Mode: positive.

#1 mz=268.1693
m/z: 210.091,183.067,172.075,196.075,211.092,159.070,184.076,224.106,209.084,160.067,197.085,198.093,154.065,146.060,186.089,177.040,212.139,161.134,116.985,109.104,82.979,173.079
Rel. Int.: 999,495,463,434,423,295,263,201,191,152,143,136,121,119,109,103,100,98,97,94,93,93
ion: C14H12NO+,-,C11H10NO+,C13H10NO+,-,-,C12H10NO+,C15H14NO+,-,-,-,C13H12NO+,C11H8N+,C9H8NO+,-,-,-,-,-,-,-,-
Assignment: C18H22NO+; most likely C18H21NO as [M+H]+. No structure assigned. Class: Quinolines and derivatives. (p = 0.83). It comes off at 5.9 min.
Structure candidates for C18H21NO [M+H]+, most likely first: CCCCC=C1CC1c1[nH]c2ccccc2c(=O)c1C: 0.12; CCCCCC=CC=Cc1cc(=O)c2ccccc2[nH]1 (in silico): 0.11; 3-methyl-2-[(1E,3E)-octa-1,3-dienyl]-1H-quinolin-4-one, CCCCC=CC=Cc1[nH]c2ccccc2c(=O)c1C: 0.04; CCCC(C)=C1CC1c1[nH]c2ccccc2c(=O)c1C: 0.04; other: 0.69

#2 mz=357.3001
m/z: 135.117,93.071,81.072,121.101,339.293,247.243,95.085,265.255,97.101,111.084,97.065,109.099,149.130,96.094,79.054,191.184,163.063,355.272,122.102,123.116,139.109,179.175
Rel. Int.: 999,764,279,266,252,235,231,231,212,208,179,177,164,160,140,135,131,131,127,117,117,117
ion: C10H15+,C7H9+,-,C9H13+,-,C18H31+,C7H11+,C18H33O+,C7H13+,-,C6H9O+,-,-,-,C6H7+,-,-,-,-,C9H15+,-,-
Assignment: [M+H]+ of C21H40O4. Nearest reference: MG 18:1; the fit is partial. Belongs to monoacylglycerol. It comes off at 8.5 min.

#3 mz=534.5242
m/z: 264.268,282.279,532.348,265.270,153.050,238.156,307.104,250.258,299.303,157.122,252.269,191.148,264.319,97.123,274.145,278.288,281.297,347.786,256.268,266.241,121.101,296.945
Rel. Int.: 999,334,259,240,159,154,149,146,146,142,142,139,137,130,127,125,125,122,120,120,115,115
ion: C18H34N+,C18H36NO+,-,-,-,-,-,-,-,C9H17O2+,C17H34N+,-,-,-,-,-,-,-,-,-,C9H13+,-
Assignment: Head-group and chain ions give ceramide: Cer 18:1;O2/17:0, C35H69NO3, [M+H-H2O]+. Double-bond positions are not determined. It comes off at 9.5 min.

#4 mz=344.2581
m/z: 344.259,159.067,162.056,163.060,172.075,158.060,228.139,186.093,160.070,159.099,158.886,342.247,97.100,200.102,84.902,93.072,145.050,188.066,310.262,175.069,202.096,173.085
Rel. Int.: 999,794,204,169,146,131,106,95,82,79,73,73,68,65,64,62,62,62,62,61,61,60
ion: precursor,-,C9H8NO2+,-,C11H10NO+,C10H8NO+,C15H18NO+,-,-,-,-,-,C7H13+,-,-,-,-,-,-,-,-,-
Assignment: The ion is C22H34NO2+. Class: Quinolines and derivatives. (p = 0.92). It comes off at 7.8 min.

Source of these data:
Species named by the depositors: Homo sapiens
MS platform: maXis
Preparation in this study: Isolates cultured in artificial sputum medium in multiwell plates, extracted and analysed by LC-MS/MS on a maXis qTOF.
Medium: artificial sputum medium
Material: culture
Project: CF Strains ASM Media
